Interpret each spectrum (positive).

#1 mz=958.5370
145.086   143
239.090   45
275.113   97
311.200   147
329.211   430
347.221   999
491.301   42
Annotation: Likely formula C48H76O18 ([M+NH4]+, ion C48H80NO18+). Estimated probability 0.99. RT = 384 s.
Assigned peaks: 145.086 C7H13O3+ | 239.090 C12H15O5+ | 275.113 C12H19O7+ | 311.200 C21H27O2+ | 329.211 C21H29O3+ | 347.221 C21H31O4+ | 491.301 C28H43O7+

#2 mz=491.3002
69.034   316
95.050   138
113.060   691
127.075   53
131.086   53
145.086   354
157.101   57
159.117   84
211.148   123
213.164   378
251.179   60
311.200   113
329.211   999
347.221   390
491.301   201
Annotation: Ion formula C28H43O7+; adduct and structure open. Estimated probability 1.00. RT = 385 s.
Assigned peaks: 69.034 C4H5O+ | 95.050 C6H7O+ | 113.060 C6H9O2+ | 127.075 C7H11O2+ | 131.086 C10H11+ | 145.086 C7H13O3+ | 157.101 C12H13+ | 159.117 C12H15+ | 211.148 C16H19+ | 213.164 C16H21+ | 251.179 C19H23+ | 311.200 C21H27O2+ | 329.211 C21H29O3+ | 347.221 C21H31O4+ | 491.301 precursor

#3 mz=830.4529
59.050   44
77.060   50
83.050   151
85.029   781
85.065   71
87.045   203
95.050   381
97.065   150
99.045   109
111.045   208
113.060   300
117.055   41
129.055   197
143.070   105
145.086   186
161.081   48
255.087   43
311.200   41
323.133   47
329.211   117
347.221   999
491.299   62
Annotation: Likely formula C41H64O16 ([M+NH4]+, ion C41H68NO16+). Estimated probability 0.99. RT = 385 s.
Assigned peaks: 59.050 C3H7O+ | 77.060 C3H9O2+ | 83.050 C5H7O+ | 85.029 C4H5O2+ | 85.065 C5H9O+ | 87.045 C4H7O2+ | 95.050 C6H7O+ | 97.065 C6H9O+ | 99.045 C5H7O2+ | 111.045 C6H7O2+ | 113.060 C6H9O2+ | 117.055 C5H9O3+ | 129.055 C6H9O3+ | 143.070 C7H11O3+ | 145.086 C7H13O3+ | 161.081 C7H13O4+ | 255.087 C12H15O6+ | 311.200 C21H27O2+ | 323.133 C13H23O9+ | 329.211 C21H29O3+ | 347.221 C21H31O4+ | 491.299 C28H43O7+

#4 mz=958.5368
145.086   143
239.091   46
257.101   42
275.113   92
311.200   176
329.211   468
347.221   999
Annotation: Likely formula C48H76O18 ([M+NH4]+, ion C48H80NO18+). Estimated probability 0.99. RT = 385 s.
Assigned peaks: 145.086 C7H13O3+ | 239.091 C12H15O5+ | 257.101 C12H17O6+ | 275.113 C12H19O7+ | 311.200 C21H27O2+ | 329.211 C21H29O3+ | 347.221 C21H31O4+

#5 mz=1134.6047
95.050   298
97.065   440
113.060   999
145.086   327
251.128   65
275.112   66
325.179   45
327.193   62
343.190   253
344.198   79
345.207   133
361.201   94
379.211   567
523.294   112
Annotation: Likely formula C55H88O23 ([M+NH4]+, ion C55H92NO23+). Estimated probability 0.92. RT = 386 s.
Assigned peaks: 95.050 C6H7O+ | 97.065 C6H9O+ | 113.060 C6H9O2+ | 145.086 C7H13O3+ | 251.128 C14H19O4+ | 275.112 C12H19O7+ | 325.179 C21H25O3+ | 343.190 C21H27O4+ | 345.207 C21H29O4+ | 361.201 C21H29O5+ | 379.211 C21H31O6+

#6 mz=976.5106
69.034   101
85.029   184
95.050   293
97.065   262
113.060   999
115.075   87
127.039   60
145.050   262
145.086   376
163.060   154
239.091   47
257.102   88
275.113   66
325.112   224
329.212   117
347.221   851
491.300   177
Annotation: Likely formula C47H74O20 ([M+NH4]+, ion C47H78NO20+). Estimated probability 0.99. RT = 386 s.
Assigned peaks: 69.034 C4H5O+ | 85.029 C4H5O2+ | 95.050 C6H7O+ | 97.065 C6H9O+ | 113.060 C6H9O2+ | 115.075 C6H11O2+ | 127.039 C6H7O3+ | 145.050 C6H9O4+ | 145.086 C7H13O3+ | 163.060 C6H11O5+ | 239.091 C12H15O5+ | 257.102 C12H17O6+ | 275.113 C12H19O7+ | 325.112 C12H21O10+ | 329.212 C21H29O3+ | 347.221 C21H31O4+ | 491.300 C28H43O7+

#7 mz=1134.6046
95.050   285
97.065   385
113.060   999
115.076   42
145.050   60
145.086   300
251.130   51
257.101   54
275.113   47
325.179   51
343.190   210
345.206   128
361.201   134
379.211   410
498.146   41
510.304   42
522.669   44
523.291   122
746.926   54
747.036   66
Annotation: Likely formula C55H88O23 ([M+NH4]+, ion C55H92NO23+). Class: Steroids and steroid derivatives. Estimated probability 0.91. RT = 386 s.
Assigned peaks: 95.050 C6H7O+ | 97.065 C6H9O+ | 113.060 C6H9O2+ | 115.076 C6H11O2+ | 145.050 C6H9O4+ | 145.086 C7H13O3+ | 257.101 C12H17O6+ | 275.113 C12H19O7+ | 325.179 C21H25O3+ | 343.190 C21H27O4+ | 345.206 C21H29O4+ | 361.201 C21H29O5+ | 379.211 C21H31O6+ | 498.146 C18H28NO15+

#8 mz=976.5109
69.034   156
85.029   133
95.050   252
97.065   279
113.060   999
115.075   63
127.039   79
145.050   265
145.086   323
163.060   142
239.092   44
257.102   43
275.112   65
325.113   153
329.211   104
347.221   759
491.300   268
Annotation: Likely formula C47H74O20 ([M+NH4]+, ion C47H78NO20+). Estimated probability 0.99. RT = 387 s.
Assigned peaks: 69.034 C4H5O+ | 85.029 C4H5O2+ | 95.050 C6H7O+ | 97.065 C6H9O+ | 113.060 C6H9O2+ | 115.075 C6H11O2+ | 127.039 C6H7O3+ | 145.050 C6H9O4+ | 145.086 C7H13O3+ | 163.060 C6H11O5+ | 239.092 C12H15O5+ | 257.102 C12H17O6+ | 275.112 C12H19O7+ | 325.113 C12H21O10+ | 329.211 C21H29O3+ | 347.221 C21H31O4+ | 491.300 C28H43O7+

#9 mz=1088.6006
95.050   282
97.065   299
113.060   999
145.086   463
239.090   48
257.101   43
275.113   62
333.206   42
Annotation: Likely formula C54H86O21 ([M+NH4]+, ion C54H90NO21+). Class: Organooxygen compounds. Estimated probability 0.98. RT = 388 s.
Assigned peaks: 95.050 C6H7O+ | 97.065 C6H9O+ | 113.060 C6H9O2+ | 145.086 C7H13O3+ | 239.090 C12H15O5+ | 275.113 C12H19O7+ | 333.206 C20H29O4+

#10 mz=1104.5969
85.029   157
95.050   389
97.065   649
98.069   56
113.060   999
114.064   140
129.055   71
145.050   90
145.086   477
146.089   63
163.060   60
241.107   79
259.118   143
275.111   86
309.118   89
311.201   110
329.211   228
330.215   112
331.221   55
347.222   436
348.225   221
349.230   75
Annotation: Likely formula C54H86O22 ([M+NH4]+, ion C54H90NO22+). Estimated probability 0.97. RT = 388 s.
Assigned peaks: 85.029 C4H5O2+ | 95.050 C6H7O+ | 97.065 C6H9O+ | 113.060 C6H9O2+ | 129.055 C6H9O3+ | 145.050 C6H9O4+ | 145.086 C7H13O3+ | 163.060 C6H11O5+ | 241.107 C12H17O5+ | 259.118 C12H19O6+ | 309.118 C12H21O9+ | 311.201 C21H27O2+ | 329.211 C21H29O3+ | 347.222 C21H31O4+

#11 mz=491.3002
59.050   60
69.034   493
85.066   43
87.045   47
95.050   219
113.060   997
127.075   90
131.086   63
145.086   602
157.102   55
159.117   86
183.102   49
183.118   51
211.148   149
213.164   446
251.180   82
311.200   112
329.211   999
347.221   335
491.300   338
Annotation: Ion formula C28H43O7+; adduct and structure open. Estimated probability 1.00. RT = 388 s.
Assigned peaks: 59.050 C3H7O+ | 69.034 C4H5O+ | 85.066 C5H9O+ | 87.045 C4H7O2+ | 95.050 C6H7O+ | 113.060 C6H9O2+ | 127.075 C7H11O2+ | 131.086 C10H11+ | 145.086 C7H13O3+ | 157.102 C12H13+ | 159.117 C12H15+ | 183.102 C10H15O3+ | 183.118 C14H15+ | 211.148 C16H19+ | 213.164 C16H21+ | 251.180 C19H23+ | 311.200 C21H27O2+ | 329.211 C21H29O3+ | 347.221 C21H31O4+ | 491.300 precursor

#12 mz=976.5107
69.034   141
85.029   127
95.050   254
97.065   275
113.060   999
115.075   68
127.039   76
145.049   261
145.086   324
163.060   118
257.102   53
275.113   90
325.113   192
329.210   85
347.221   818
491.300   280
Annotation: Likely formula C47H74O20 ([M+NH4]+, ion C47H78NO20+). Estimated probability 0.99. RT = 388 s.
Assigned peaks: 69.034 C4H5O+ | 85.029 C4H5O2+ | 95.050 C6H7O+ | 97.065 C6H9O+ | 113.060 C6H9O2+ | 115.075 C6H11O2+ | 127.039 C6H7O3+ | 145.049 C6H9O4+ | 145.086 C7H13O3+ | 163.060 C6H11O5+ | 257.102 C12H17O6+ | 275.113 C12H19O7+ | 325.113 C12H21O10+ | 329.210 C21H29O3+ | 347.221 C21H31O4+ | 491.300 C28H43O7+

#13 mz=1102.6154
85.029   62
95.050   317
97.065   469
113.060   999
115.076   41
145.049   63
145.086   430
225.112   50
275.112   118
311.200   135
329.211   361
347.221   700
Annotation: Likely formula C55H88O21 ([M+NH4]+, ion C55H92NO21+). Estimated probability 0.97. RT = 389 s.
Assigned peaks: 85.029 C4H5O2+ | 95.050 C6H7O+ | 97.065 C6H9O+ | 113.060 C6H9O2+ | 115.076 C6H11O2+ | 145.049 C6H9O4+ | 145.086 C7H13O3+ | 225.112 C12H17O4+ | 275.112 C12H19O7+ | 311.200 C21H27O2+ | 329.211 C21H29O3+ | 347.221 C21H31O4+
Chance of each structure for C55H88O21 [M+NH4]+: COC1CC(OC2CCC3(C)C(=CCC45OC(C)C6CCC(=O)C6(C)C(CC43)O5)C2)OC(C)C1OC1CC(OC)C(OC2CC(OC)C(OC3CC(OC)C(OC4OC(CO)C(O)C(O)C4O)C(C)O3)C(C)O2)C(C)O1, p=0.13 | not listed, p=0.87

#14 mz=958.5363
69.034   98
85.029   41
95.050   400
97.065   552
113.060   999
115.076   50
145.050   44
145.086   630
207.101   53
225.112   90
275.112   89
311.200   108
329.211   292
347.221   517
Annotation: Likely formula C48H76O18 ([M+NH4]+, ion C48H80NO18+). Estimated probability 0.98. RT = 389 s.
Assigned peaks: 69.034 C4H5O+ | 85.029 C4H5O2+ | 95.050 C6H7O+ | 97.065 C6H9O+ | 113.060 C6H9O2+ | 115.076 C6H11O2+ | 145.050 C6H9O4+ | 145.086 C7H13O3+ | 207.101 C12H15O3+ | 225.112 C12H17O4+ | 275.112 C12H19O7+ | 311.200 C21H27O2+ | 329.211 C21H29O3+ | 347.221 C21H31O4+
Chance of each structure for C48H76O18 [M+NH4]+: COC1CC(OC2CCC3(C)C(=CCC4C3CCC3(C)C5C6COC5(C)OC43O6)C2)OC(C)C1OC1CC(OC)C(OC2CC(OC)C(OC3OC(CO)C(O)C(O)C3O)C(C)O2)C(C)O1 (in silico), p=0.09 | COC1CC(OC2CCC3(C)C(=CCC45OC(C)C6CCC(=O)C6(C)C(CC43)O5)C2)OC(C)C1OC1CC(OC)C(OC2CC(OC)C(OC3OC(CO)C(O)C(O)C3O)C(C)O2)C(C)O1 (in silico), p=0.07 | not listed, p=0.84

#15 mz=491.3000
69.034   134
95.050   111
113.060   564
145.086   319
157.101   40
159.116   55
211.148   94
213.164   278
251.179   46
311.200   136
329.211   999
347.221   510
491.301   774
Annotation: Ion formula C28H43O7+; adduct and structure open. Estimated probability 1.00. RT = 389 s.
Assigned peaks: 69.034 C4H5O+ | 95.050 C6H7O+ | 113.060 C6H9O2+ | 145.086 C7H13O3+ | 157.101 C12H13+ | 159.116 C12H15+ | 211.148 C16H19+ | 213.164 C16H21+ | 251.179 C19H23+ | 311.200 C21H27O2+ | 329.211 C21H29O3+ | 347.221 C21H31O4+ | 491.301 precursor

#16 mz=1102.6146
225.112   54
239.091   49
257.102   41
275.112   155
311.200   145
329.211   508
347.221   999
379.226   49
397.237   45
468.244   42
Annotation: Likely formula C55H88O21 ([M+NH4]+, ion C55H92NO21+). Estimated probability 0.97. RT = 390 s.
Assigned peaks: 225.112 C12H17O4+ | 239.091 C12H15O5+ | 257.102 C12H17O6+ | 275.112 C12H19O7+ | 311.200 C21H27O2+ | 329.211 C21H29O3+ | 347.221 C21H31O4+ | 379.226 C25H31O3+ | 397.237 C25H33O4+ | 468.244 C20H38NO11+

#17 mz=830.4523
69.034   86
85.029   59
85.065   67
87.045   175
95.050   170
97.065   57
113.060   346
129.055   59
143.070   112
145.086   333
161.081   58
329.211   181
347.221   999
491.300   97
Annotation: Likely formula C41H64O16 ([M+NH4]+, ion C41H68NO16+). Estimated probability 0.98. RT = 390 s.
Assigned peaks: 69.034 C4H5O+ | 85.029 C4H5O2+ | 85.065 C5H9O+ | 87.045 C4H7O2+ | 95.050 C6H7O+ | 97.065 C6H9O+ | 113.060 C6H9O2+ | 129.055 C6H9O3+ | 143.070 C7H11O3+ | 145.086 C7H13O3+ | 161.081 C7H13O4+ | 329.211 C21H29O3+ | 347.221 C21H31O4+ | 491.300 C28H43O7+

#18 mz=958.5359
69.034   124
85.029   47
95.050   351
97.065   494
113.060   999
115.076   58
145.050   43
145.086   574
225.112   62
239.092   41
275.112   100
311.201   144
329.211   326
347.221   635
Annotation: Likely formula C48H76O18 ([M+NH4]+, ion C48H80NO18+). Estimated probability 0.99. RT = 390 s.
Assigned peaks: 69.034 C4H5O+ | 85.029 C4H5O2+ | 95.050 C6H7O+ | 97.065 C6H9O+ | 113.060 C6H9O2+ | 115.076 C6H11O2+ | 145.050 C6H9O4+ | 145.086 C7H13O3+ | 225.112 C12H17O4+ | 239.092 C12H15O5+ | 275.112 C12H19O7+ | 311.201 C21H27O2+ | 329.211 C21H29O3+ | 347.221 C21H31O4+
Chance of each structure for C48H76O18 [M+NH4]+: COC1CC(OC2CCC3(C)C(=CCC4C3CCC3(C)C5C6COC5(C)OC43O6)C2)OC(C)C1OC1CC(OC)C(OC2CC(OC)C(OC3OC(CO)C(O)C(O)C3O)C(C)O2)C(C)O1 (in silico), p=0.09 | COC1CC(OC2CCC3(C)C(=CCC45OC(C)C6CCC(=O)C6(C)C(CC43)O5)C2)OC(C)C1OC1CC(OC)C(OC2CC(OC)C(OC3OC(CO)C(O)C(O)C3O)C(C)O2)C(C)O1 (in silico), p=0.07 | not listed, p=0.84

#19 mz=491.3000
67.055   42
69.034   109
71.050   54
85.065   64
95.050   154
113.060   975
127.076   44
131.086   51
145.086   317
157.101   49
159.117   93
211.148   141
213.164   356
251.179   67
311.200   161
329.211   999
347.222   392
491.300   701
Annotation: Ion formula C28H43O7+; adduct and structure open. Estimated probability 1.00. RT = 391 s.
Assigned peaks: 67.055 C5H7+ | 69.034 C4H5O+ | 71.050 C4H7O+ | 85.065 C5H9O+ | 95.050 C6H7O+ | 113.060 C6H9O2+ | 127.076 C7H11O2+ | 131.086 C10H11+ | 145.086 C7H13O3+ | 157.101 C12H13+ | 159.117 C12H15+ | 211.148 C16H19+ | 213.164 C16H21+ | 251.179 C19H23+ | 311.200 C21H27O2+ | 329.211 C21H29O3+ | 347.222 C21H31O4+ | 491.300 precursor

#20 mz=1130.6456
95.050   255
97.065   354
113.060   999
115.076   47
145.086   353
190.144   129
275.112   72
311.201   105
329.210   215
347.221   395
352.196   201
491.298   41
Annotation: Ion formula C57H96NO21+; adduct and structure open. Estimated probability 0.94. RT = 391 s.
Assigned peaks: 95.050 C6H7O+ | 97.065 C6H9O+ | 113.060 C6H9O2+ | 115.076 C6H11O2+ | 145.086 C7H13O3+ | 190.144 C9H20NO3+ | 275.112 C12H19O7+ | 311.201 C21H27O2+ | 329.210 C21H29O3+ | 347.221 C21H31O4+ | 352.196 C15H30NO8+ | 491.298 C28H43O7+

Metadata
Organism: Pachypodium horombense
Mass spectrometer: Orbitrap Fusion
This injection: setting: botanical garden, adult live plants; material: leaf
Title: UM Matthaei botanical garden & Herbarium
